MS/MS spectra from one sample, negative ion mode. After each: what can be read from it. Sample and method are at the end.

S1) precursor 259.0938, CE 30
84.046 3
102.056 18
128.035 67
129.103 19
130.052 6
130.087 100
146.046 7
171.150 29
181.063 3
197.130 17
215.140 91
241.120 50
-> Ion formula C10H15N2O6-; adduct and structure open. Likely class: Carboxylic acids and derivatives. RT 71 s.

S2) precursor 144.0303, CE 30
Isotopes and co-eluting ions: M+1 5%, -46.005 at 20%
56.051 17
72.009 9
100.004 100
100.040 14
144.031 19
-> Ion formula C5H6NO4-; adduct and structure open. RT 71 s.

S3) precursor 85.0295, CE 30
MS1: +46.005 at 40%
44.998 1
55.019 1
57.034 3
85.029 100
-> Likely formula C4H6O2 ([M-H]-, ion C4H5O2-). RT 72 s.
Possible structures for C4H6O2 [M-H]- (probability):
Methacrylic acid, C=C(C)C(=O)O (0.12)
Crotonic acid, CC=CC(=O)O (0.11)
2-hydroxybut-2-enal, CC=C(O)C=O (0.05)
none of these (0.72)

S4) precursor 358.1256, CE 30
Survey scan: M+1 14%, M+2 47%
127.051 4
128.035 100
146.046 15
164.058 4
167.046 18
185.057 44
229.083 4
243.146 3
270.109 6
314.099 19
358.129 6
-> Likely formula C14H21N3O8 ([M-H]-, ion C14H20N3O8-). Likely class: Polypeptides. RT 72 s.
Possible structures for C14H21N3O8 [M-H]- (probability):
CC(O)C(NC(=O)C1CCC(=O)N1)C(=O)NC(CCC(=O)O)C(=O)O (in silico) (0.19)
none of these (0.81)

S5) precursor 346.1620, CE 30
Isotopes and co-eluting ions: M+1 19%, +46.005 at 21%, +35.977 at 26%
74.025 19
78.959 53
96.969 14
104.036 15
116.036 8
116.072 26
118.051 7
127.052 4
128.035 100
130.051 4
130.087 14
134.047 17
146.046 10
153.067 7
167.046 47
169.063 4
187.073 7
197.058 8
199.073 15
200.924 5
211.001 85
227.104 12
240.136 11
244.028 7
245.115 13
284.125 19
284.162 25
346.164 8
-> Likely formula C14H25N3O7 ([M-H]-, ion C14H24N3O7-). RT 72 s.

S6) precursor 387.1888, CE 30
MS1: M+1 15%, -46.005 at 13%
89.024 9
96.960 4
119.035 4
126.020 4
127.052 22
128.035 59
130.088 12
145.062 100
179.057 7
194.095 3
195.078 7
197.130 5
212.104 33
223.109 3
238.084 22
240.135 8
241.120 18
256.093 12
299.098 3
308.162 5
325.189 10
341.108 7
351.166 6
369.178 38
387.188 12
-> Ion formula C16H27N4O7-; adduct and structure open. RT 72 s.

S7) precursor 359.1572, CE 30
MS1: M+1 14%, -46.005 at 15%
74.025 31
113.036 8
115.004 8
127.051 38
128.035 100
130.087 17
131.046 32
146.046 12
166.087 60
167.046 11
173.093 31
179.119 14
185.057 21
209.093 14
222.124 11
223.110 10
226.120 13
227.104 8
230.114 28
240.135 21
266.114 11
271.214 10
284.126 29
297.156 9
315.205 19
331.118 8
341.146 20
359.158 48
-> Ion formula C14H23N4O7-; adduct and structure open. RT 72 s.

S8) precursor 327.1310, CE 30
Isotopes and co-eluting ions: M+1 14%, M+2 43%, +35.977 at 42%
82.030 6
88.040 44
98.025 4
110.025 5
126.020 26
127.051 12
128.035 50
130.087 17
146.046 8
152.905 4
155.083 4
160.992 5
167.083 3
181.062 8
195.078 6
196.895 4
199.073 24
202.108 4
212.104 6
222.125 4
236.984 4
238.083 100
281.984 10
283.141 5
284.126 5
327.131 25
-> Likely formula C13H20N4O6 ([M-H]-, ion C13H19N4O6-). RT 73 s.
Possible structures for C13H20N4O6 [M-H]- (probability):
Eisenin, CC(NC(=O)C(CCC(N)=O)NC(=O)C1CCC(=O)N1)C(=O)O (0.49)
none of these (0.51)

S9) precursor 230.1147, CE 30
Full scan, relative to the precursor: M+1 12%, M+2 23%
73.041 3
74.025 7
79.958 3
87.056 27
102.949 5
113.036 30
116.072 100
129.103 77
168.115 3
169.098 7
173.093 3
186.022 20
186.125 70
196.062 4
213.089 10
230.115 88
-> Ion formula C9H16N3O4-; adduct and structure open. Likely class: Carboxylic acids and derivatives. RT 73 s.

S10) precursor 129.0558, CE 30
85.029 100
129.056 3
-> Likely formula C6H10O3 ([M-H]-, ion C6H9O3-). RT 73 s.

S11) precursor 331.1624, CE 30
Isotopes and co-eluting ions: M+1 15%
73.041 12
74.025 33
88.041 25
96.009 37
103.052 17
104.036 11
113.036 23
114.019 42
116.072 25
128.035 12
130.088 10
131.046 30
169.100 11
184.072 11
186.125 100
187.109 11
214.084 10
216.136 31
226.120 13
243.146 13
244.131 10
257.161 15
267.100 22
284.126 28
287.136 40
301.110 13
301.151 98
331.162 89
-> Likely formula C13H24N4O6 ([M-H]-, ion C13H23N4O6-). RT 74 s.

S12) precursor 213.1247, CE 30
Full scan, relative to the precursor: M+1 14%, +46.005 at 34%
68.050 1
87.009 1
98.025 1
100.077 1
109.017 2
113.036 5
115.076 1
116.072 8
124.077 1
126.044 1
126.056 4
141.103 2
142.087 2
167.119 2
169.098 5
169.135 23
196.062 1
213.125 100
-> Ion formula C10H17N2O3-; adduct and structure open. Likely class: Carboxylic acids and derivatives. RT 74 s.

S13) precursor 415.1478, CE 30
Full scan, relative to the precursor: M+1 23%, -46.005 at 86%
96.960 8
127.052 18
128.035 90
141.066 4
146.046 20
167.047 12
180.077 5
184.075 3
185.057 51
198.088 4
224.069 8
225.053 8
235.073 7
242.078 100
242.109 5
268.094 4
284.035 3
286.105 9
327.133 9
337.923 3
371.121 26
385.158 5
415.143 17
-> Ion formula C16H23N4O9-; adduct and structure open. Likely class: Polypeptides. RT 75 s.

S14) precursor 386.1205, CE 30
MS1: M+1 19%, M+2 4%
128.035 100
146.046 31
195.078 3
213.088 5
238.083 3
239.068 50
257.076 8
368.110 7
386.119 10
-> Ion formula C15H20N3O9-; adduct and structure open. RT 75 s.

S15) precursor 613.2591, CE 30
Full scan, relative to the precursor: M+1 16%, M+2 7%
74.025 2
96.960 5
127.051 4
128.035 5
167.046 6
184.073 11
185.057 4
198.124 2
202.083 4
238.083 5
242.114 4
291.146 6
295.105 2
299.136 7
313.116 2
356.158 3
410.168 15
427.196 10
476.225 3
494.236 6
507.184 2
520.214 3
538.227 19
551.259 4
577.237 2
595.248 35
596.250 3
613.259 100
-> Likely formula C24H38N8O11 ([M-H]-, ion C24H37N8O11-). Likely class: Polypeptides. RT 76 s.

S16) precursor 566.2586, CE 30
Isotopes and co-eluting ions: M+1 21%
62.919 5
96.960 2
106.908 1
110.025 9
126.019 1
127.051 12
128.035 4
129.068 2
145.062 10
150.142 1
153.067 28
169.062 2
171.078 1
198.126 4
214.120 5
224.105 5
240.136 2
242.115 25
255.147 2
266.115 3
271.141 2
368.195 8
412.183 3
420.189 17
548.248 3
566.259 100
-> Likely formula C24H37N7O9 ([M-H]-, ion C24H36N7O9-). RT 76 s.

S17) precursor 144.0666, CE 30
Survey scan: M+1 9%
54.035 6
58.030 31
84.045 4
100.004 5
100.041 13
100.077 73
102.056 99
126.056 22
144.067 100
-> Level 2: 4-acetamidobutanoate | C6H11NO3 | [M-H]- | CC(=O)NCCCC(=O)O. Class: Organic acids and derivatives / Carboxylic acids and derivatives. RT 76 s.

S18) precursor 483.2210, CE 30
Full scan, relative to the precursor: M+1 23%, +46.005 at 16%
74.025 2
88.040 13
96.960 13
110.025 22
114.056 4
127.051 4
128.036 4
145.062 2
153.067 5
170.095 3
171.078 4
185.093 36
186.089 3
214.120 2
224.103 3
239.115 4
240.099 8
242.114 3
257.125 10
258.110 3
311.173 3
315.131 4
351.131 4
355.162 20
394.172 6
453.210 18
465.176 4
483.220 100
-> Likely formula C20H32N6O8 ([M-H]-, ion C20H31N6O8-). RT 77 s.

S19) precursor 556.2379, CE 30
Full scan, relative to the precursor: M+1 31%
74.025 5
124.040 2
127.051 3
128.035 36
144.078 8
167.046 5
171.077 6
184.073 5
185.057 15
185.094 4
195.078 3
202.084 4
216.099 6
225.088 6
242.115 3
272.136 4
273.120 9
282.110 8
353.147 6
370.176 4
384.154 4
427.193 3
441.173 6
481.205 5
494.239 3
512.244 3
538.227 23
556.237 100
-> Ion formula C22H34N7O10-; adduct and structure open. RT 77 s.

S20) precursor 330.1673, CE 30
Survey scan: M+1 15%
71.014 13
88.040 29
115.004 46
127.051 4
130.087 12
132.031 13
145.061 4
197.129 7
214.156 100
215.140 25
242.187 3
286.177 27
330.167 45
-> Ion formula C14H24N3O6-; adduct and structure open. RT 77 s.

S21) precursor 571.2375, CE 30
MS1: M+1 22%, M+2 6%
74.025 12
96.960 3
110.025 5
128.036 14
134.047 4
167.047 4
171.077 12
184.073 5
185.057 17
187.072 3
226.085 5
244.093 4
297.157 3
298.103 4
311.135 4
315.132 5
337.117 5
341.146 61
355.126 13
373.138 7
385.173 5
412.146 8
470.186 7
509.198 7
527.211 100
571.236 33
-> Likely formula C23H36N6O11 ([M-H]-, ion C23H35N6O11-). RT 77 s.

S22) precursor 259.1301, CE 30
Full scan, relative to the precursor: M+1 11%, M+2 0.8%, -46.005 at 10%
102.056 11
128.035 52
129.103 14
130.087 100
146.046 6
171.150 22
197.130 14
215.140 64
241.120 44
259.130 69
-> Ion formula C11H19N2O5-; adduct and structure open. Likely class: Carboxylic acids and derivatives. RT 78 s.

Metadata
Organism or sample type: Lacticaseibacillus casei
Mass spectrometer: Thermo Orbitrap Exploris 120
Run details: time: 2 hours; method: negative ion mode, reversed phase; dose: 1.5 mM; treatment: hydrogen peroxide oxidative stress; genotype: evolved strain; medium: MRS; material: bacterial cells
Project: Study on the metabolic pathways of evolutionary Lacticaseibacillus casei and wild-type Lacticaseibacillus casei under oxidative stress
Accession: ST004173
